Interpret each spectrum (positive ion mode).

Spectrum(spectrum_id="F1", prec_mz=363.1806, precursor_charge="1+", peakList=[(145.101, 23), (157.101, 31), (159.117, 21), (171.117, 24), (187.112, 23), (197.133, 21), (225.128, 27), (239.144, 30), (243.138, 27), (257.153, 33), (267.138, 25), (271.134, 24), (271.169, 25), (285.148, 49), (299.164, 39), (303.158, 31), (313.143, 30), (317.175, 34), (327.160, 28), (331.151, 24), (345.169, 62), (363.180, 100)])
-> Main product ions: 345.169 C20H25O5+, 285.148 C18H21O3+. Ion formula C20H27O6+; adduct and structure open. RT = 7.5 min

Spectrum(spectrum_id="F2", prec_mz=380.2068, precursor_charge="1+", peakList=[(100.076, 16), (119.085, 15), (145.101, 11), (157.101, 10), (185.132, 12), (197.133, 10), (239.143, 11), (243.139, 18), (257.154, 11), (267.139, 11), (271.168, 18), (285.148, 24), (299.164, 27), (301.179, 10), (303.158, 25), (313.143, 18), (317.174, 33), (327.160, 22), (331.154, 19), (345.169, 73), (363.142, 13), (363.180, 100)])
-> Fragments: 363.180 C20H27O6+, 345.169 C20H25O5+, 317.174 C19H25O4+, 303.158 C18H23O4+, 299.164 C19H23O3+, 285.148 C18H21O3+. Ion formula C20H30NO6+; adduct and structure open. RT = 7.5 min

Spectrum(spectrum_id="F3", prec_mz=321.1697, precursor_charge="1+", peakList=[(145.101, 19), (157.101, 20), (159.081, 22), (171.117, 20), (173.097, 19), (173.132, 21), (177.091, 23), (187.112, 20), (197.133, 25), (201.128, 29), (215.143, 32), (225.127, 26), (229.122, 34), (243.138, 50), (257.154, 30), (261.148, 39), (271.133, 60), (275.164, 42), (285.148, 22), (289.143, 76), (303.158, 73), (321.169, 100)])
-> Main product ions: 303.158 C18H23O4+, 289.143 C17H21O4+, 275.164 C17H23O3+, 271.133 C17H19O3+, 261.148 C16H21O3+, 243.138 C16H19O2+. Likely formula C18H24O5 ([M+H]+, ion C18H25O5+). RT = 7.5 min.
Ranked candidates for C18H24O5 [M+H]+: COC12CCC3(CO1)C1CCCC(=O)C1CC1OC(=O)C2(C)C13 (in silico), p=12%; C=CC1(C)CCC2C(C)(C)C3C=C(OC)C2(OC3=O)C1C(=O)O, p=3%; other, p=85%

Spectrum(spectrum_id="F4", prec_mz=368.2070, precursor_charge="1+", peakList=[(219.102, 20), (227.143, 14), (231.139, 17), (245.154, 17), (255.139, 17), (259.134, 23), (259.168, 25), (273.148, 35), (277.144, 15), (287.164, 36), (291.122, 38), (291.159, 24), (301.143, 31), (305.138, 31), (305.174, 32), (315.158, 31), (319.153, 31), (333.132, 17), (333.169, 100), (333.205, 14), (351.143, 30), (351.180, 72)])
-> Fragment formulas: 351.180 C19H27O6+, 333.169 C19H25O5+, 305.174 C18H25O4+, 291.122 C16H19O5+, 287.164 C18H23O3+, 273.148 C17H21O3+. Likely formula C19H26O6 ([M+NH4]+, ion C19H30NO6+). RT = 7.5 min

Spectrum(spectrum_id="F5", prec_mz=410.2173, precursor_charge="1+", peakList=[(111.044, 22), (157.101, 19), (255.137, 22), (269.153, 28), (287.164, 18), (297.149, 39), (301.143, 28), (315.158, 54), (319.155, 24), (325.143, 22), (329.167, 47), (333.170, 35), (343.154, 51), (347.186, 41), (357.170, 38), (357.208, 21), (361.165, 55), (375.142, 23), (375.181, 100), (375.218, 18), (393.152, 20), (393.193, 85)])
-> Assigned ions: 375.181 C21H27O6+, 361.165 C20H25O6+, 343.154 C20H23O5+, 315.158 C19H23O4+. Likely formula C21H28O7 ([M+NH4]+, ion C21H32NO7+). RT = 7.5 min

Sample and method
Source given for the study: environmental samples
Instrument: Q Exactive
Study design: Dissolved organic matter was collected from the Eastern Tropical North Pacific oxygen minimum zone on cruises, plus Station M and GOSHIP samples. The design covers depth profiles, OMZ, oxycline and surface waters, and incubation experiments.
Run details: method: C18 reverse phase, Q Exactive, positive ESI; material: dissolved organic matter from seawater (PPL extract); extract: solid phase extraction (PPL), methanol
Dataset: Lab ETNP 2017 and 2018
Tags: DOM, marine metabolomes
